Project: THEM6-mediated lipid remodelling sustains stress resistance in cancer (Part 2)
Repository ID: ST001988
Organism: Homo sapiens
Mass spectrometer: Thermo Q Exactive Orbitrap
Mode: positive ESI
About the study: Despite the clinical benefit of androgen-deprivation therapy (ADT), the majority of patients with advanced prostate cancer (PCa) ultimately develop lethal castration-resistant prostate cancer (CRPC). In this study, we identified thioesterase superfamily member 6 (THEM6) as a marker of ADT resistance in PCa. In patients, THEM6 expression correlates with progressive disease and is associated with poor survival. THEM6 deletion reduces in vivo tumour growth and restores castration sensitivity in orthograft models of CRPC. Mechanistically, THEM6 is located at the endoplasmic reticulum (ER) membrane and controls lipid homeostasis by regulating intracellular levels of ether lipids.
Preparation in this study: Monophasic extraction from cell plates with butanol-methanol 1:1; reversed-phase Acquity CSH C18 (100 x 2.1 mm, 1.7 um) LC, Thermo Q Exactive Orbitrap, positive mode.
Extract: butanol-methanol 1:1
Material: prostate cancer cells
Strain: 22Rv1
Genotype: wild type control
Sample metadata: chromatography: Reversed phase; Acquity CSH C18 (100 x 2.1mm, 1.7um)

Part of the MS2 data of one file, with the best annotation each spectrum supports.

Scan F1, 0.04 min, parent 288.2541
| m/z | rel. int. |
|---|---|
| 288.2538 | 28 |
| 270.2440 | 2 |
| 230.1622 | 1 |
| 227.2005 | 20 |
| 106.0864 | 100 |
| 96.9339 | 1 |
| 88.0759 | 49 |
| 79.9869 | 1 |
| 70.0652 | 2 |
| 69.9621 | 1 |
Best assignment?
[M+H]+, C16H33NO3, CCCCCCCCCCCC(=O)N(CCO)CCO, Lauryl diethanolamide [level 2] Chain, branch and double-bond positions are not determined. Class: Lipids and lipid-like molecules > Fatty Acyls.
Peak formulas, by exact mass: 288.2538 = precursor | 270.2440 = C16H32NO2+ (loss of H2O) | 227.2005 = C14H27O2+ (loss of C2H7NO) | 106.0864 = C4H12NO2+ | 88.0759 = C4H10NO+ | 70.0652 = C4H8N+

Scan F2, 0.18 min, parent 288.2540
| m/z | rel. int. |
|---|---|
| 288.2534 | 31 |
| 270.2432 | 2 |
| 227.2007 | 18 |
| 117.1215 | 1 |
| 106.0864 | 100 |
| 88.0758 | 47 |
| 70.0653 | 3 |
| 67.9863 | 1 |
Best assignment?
[M+H]+, C16H33NO3, CCCCCCCCCCCC(=O)N(CCO)CCO, Lauryl diethanolamide [level 2] Branching and double-bond position are not determined by this spectrum.
Peak formulas, by exact mass: 288.2534 = precursor | 270.2432 = C16H32NO2+ (loss of H2O) | 227.2007 = C14H27O2+ (loss of C2H7NO) | 106.0864 = C4H12NO2+ | 88.0758 = C4H10NO+ | 70.0653 = C4H8N+

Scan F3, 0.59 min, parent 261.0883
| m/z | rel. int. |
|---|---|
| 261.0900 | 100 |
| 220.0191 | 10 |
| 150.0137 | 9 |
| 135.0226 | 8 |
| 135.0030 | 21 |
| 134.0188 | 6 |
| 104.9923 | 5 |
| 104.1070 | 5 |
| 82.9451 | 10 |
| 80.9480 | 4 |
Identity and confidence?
Unknown.

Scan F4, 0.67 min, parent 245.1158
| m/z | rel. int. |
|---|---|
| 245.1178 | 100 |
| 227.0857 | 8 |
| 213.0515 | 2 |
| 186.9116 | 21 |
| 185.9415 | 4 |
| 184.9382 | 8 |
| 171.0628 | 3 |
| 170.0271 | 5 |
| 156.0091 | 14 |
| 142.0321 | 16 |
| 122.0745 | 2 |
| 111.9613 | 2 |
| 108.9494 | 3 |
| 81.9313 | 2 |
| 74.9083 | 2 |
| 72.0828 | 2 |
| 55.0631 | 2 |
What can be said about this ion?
Unknown.

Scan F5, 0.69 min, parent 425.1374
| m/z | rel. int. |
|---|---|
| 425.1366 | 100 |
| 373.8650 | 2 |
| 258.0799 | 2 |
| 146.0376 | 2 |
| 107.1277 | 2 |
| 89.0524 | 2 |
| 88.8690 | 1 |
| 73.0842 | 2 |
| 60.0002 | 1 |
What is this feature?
Unassigned.

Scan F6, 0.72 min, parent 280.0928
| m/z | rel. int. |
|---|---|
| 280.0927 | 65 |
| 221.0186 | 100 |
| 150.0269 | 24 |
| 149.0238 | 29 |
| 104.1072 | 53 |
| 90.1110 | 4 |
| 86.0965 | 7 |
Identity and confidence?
Best structure, with high confidence: Glycero-3-phosphocholine, C[N+](C)(C)CCOP(=O)([O-])OCC(O)CO (C8H20NO6P, [M+Na]+). Likely class: Glycerophospholipids.
Peak formulas, by exact mass: 280.0927 = precursor | 221.0186 = C5H11NaO6P+ (*CCOP(=O)([O-])OCC(O)CO) | 104.1072 = C5H14NO+ choline | 86.0965 = C5H12N+
Structure candidates for C8H20NO6P [M+Na]+, most likely first: 0.95 Glycero-3-phosphocholine, C[N+](C)(C)CCOP(=O)([O-])OCC(O)CO | 0.05 none of these

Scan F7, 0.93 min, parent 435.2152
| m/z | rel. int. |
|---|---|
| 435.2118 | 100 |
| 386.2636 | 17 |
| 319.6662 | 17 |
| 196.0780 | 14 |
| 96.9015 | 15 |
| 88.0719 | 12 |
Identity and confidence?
Not annotated.

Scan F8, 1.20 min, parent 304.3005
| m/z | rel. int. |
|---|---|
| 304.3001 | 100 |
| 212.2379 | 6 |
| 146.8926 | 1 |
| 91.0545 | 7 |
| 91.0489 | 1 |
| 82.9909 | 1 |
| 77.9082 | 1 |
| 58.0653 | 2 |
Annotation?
[M]+ of C21H38N: Benzododecinium, CCCCCCCCCCCC[N+](C)(C)Cc1ccccc1, or an isomer much like it. Likely class: Benzene and substituted derivatives.
Peak formulas, by exact mass: 304.3001 = precursor | 212.2379 = C14H30N+ (loss of C7H8) | 91.0545 = C7H7+ | 58.0653 = C3H8N+
Structure candidates for C21H38N [M]+, most likely first: 0.93 Benzododecinium, CCCCCCCCCCCC[N+](C)(C)Cc1ccccc1 | 0.07 none of these

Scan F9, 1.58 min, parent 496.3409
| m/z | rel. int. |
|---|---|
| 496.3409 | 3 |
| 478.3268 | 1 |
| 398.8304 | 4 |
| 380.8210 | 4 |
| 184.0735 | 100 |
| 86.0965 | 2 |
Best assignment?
Ion formula C24H51NO7P+; adduct and structure open.
Peak formulas, by exact mass: 496.3409 = precursor | 184.0735 = C5H15NO4P+

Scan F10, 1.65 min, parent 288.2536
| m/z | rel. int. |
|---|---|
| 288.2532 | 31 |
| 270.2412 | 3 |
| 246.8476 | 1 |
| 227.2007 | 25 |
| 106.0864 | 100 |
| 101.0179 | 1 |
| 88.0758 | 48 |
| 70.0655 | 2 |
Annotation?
[M+H]+, C16H33NO3, CCCCCCCCCCCC(=O)N(CCO)CCO, Lauryl diethanolamide [level 2] Chain isomers are possible.
Peak formulas, by exact mass: 288.2532 = precursor | 227.2007 = C14H27O2+ (loss of C2H7NO) | 106.0864 = C4H12NO2+ | 88.0758 = C4H10NO+ | 70.0655 = C4H8N+

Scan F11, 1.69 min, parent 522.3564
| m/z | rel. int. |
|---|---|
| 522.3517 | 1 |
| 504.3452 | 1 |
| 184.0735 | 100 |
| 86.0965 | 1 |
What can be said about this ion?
Ion formula C26H53NO7P+; adduct and structure open. Likely class: Glycerophospholipids.
Peak formulas, by exact mass: 522.3517 = precursor | 184.0735 = C5H15NO4P+

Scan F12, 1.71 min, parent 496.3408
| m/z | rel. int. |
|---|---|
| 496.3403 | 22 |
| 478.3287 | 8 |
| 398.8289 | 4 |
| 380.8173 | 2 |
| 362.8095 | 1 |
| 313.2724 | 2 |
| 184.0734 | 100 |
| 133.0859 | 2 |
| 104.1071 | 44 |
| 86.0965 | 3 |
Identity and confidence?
lysophosphatidylcholine; LPC 16:0; C24H50NO7P; [M+H]+. The spectrum gives chain length, not branching or attachment site.
Peak formulas, by exact mass: 496.3403 = precursor | 478.3287 = C24H49NO6P+ (loss of H2O) | 184.0734 = C5H15NO4P+ | 104.1071 = C5H14NO+

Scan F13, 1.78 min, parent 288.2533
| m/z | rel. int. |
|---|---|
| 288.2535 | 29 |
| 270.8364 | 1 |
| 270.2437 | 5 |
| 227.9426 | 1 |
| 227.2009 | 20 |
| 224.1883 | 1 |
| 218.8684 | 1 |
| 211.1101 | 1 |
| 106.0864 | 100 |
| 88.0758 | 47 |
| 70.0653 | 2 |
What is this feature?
[M+H]+ of Lauryl diethanolamide (C16H33NO3); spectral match. CCCCCCCCCCCC(=O)N(CCO)CCO The spectrum does not place double bonds or branches.
Peak formulas, by exact mass: 288.2535 = precursor | 270.2437 = C16H32NO2+ (loss of H2O) | 227.2009 = C14H27O2+ (loss of C2H7NO) | 106.0864 = C4H12NO2+ | 88.0758 = C4H10NO+ | 70.0653 = C4H8N+

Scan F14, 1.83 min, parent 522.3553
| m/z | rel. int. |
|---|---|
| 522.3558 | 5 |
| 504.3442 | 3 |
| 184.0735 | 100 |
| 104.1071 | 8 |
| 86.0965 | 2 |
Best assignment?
Ion formula C26H53NO7P+; adduct and structure open. Likely class: Glycerophospholipids.
Peak formulas, by exact mass: 522.3558 = precursor | 184.0735 = C5H15NO4P+ | 104.1071 = C5H14NO+

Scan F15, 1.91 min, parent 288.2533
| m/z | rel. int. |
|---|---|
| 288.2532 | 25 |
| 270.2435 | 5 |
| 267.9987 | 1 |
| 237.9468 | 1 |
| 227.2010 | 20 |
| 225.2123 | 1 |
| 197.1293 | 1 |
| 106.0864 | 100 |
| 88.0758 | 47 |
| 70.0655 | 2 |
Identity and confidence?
Putatively Lauryl diethanolamide (C16H33NO3, [M+H]+): CCCCCCCCCCCC(=O)N(CCO)CCO Chain isomers are possible.
Peak formulas, by exact mass: 288.2532 = precursor | 270.2435 = C16H32NO2+ (loss of H2O) | 227.2010 = C14H27O2+ (loss of C2H7NO) | 106.0864 = C4H12NO2+ | 88.0758 = C4H10NO+ | 70.0655 = C4H8N+

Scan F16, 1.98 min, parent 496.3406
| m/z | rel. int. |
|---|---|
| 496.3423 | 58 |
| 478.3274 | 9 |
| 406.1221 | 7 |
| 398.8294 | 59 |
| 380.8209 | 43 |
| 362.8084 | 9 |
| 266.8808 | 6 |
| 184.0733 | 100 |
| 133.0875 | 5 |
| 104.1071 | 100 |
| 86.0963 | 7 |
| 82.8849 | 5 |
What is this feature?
Fragments are those of a lysophosphatidylcholine. Mass fits LPC 16:0, C24H50NO7P, as [M+H]+.
Peak formulas, by exact mass: 496.3423 = precursor | 478.3274 = C24H49NO6P+ (loss of H2O) | 184.0733 = C5H15NO4P+ | 104.1071 = C5H14NO+ | 86.0963 = C5H12N+

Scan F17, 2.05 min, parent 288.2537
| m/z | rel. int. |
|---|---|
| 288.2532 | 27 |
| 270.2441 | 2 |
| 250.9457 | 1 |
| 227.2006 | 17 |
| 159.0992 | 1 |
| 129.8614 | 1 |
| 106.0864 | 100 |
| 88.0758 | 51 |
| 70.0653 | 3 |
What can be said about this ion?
[M+H]+ of Lauryl diethanolamide (C16H33NO3); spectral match. C(=O)(CCCCCCCCCCC)N(CCO)CCO The spectrum does not place double bonds or branches. Compound class: Fatty Acyls.
Peak formulas, by exact mass: 288.2532 = precursor | 270.2441 = C16H32NO2+ (loss of H2O) | 227.2006 = C14H27O2+ (loss of C2H7NO) | 106.0864 = C4H12NO2+ | 88.0758 = C4H10NO+ | 70.0653 = C4H8N+

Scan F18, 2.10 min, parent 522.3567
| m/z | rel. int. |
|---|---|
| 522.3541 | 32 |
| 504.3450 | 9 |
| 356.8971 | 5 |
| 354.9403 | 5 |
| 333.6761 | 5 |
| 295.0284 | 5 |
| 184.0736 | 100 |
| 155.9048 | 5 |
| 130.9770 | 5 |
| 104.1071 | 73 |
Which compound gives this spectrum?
Level 3: LPC 18:1 | C26H52NO7P | [M+H]+.
Peak formulas, by exact mass: 522.3541 = precursor | 504.3450 = C26H51NO6P+ (loss of H2O) | 184.0736 = C5H15NO4P+ | 104.1071 = C5H14NO+

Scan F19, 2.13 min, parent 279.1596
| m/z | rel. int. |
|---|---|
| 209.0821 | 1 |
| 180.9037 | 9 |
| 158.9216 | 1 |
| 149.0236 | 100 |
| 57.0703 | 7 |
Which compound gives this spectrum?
Ion C16H23O4+, likely [M+H]+ of C16H22O4; structure open. Likely class: Benzene and substituted derivatives.
Peak formulas, by exact mass: 149.0236 = C8H5O3+ | 57.0703 = C4H9+
Structure candidates for C16H22O4 [M+H]+, most likely first: 0.41 Dibutyl phthalate, CCCCOC(=O)c1ccccc1C(=O)OCCCC | 0.12 Diisobutyl phthalate, CC(C)COC(=O)c1ccccc1C(=O)OCC(C)C | 0.06 MEHP, CCCCC(CC)COC(=O)c1ccccc1C(=O)O | 0.04 Octyl hydrogen phthalate, CCCCCCCCOC(=O)c1ccccc1C(=O)O | 0.37 none of these

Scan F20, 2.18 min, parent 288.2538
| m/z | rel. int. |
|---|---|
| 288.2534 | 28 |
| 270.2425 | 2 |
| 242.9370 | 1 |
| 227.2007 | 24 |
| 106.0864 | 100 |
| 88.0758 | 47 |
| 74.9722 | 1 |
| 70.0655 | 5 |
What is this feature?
Neutral formula C16H33NO3 ([M+H]+); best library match Lauryl diethanolamide, SMILES CCCCCCCCCCCC(=O)N(CCO)CCO. Chain isomers are possible.
Peak formulas, by exact mass: 288.2534 = precursor | 270.2425 = C16H32NO2+ (loss of H2O) | 227.2007 = C14H27O2+ (loss of C2H7NO) | 106.0864 = C4H12NO2+ | 88.0758 = C4H10NO+ | 70.0655 = C4H8N+

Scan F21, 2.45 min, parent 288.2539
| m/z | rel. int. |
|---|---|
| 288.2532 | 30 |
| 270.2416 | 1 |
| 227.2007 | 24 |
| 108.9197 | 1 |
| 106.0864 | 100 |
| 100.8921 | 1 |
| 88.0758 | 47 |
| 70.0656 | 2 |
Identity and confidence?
Putatively Lauryl diethanolamide (C16H33NO3, [M+H]+): CCCCCCCCCCCC(=O)N(CCO)CCO Branching and double-bond position are not determined by this spectrum. (Lipids and lipid-like molecules / Fatty Acyls).
Peak formulas, by exact mass: 288.2532 = precursor | 227.2007 = C14H27O2+ (loss of C2H7NO) | 106.0864 = C4H12NO2+ | 88.0758 = C4H10NO+ | 70.0656 = C4H8N+

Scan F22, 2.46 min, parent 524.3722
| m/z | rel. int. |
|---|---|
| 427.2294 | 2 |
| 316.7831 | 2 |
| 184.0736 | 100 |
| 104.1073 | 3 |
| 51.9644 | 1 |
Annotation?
Level 3: LPC 18:0 | C26H54NO7P | [M+H]+. Branching and the place of the chain on the backbone are not determined.
Peak formulas, by exact mass: 184.0736 = C5H15NO4P+

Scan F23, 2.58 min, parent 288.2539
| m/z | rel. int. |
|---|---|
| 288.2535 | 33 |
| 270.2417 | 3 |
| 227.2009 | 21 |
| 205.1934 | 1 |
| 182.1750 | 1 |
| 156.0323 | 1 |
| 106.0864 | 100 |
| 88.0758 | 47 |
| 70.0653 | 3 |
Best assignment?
[M+H]+ of Lauryl diethanolamide (C16H33NO3); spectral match. CCCCCCCCCCCC(=O)N(CCO)CCO Branching and double-bond position are not determined by this spectrum. Class: Fatty Acyls.
Peak formulas, by exact mass: 288.2535 = precursor | 270.2417 = C16H32NO2+ (loss of H2O) | 227.2009 = C14H27O2+ (loss of C2H7NO) | 106.0864 = C4H12NO2+ | 88.0758 = C4H10NO+ | 70.0653 = C4H8N+

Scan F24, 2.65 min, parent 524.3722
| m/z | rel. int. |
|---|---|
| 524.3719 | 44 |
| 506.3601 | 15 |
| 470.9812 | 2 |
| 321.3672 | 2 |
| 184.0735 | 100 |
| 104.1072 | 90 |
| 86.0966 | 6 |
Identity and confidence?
Fragments are those of a lysophosphatidylcholine. Mass fits LPC 18:0, C26H54NO7P, as [M+H]+.
Peak formulas, by exact mass: 524.3719 = precursor | 506.3601 = C26H53NO6P+ (loss of H2O) | 184.0735 = C5H15NO4P+ | 104.1072 = C5H14NO+ | 86.0966 = C5H12N+

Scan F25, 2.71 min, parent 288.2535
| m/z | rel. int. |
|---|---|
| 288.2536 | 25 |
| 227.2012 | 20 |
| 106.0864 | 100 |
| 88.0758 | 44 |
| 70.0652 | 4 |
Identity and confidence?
[M+H]+ of C16H33NO3: Lauryl diethanolamide, CCCCCCCCCCCC(=O)N(CCO)CCO, or an isomer much like it. Likely class: Fatty Acyls.
Peak formulas, by exact mass: 288.2536 = precursor | 227.2012 = C14H27O2+ (loss of C2H7NO) | 106.0864 = C4H12NO2+ | 88.0758 = C4H10NO+ | 70.0652 = C4H8N+
Structure candidates for C16H33NO3 [M+H]+, most likely first: 0.16 Lauryl diethanolamide, CCCCCCCCCCCC(=O)N(CCO)CCO | 0.84 none of these
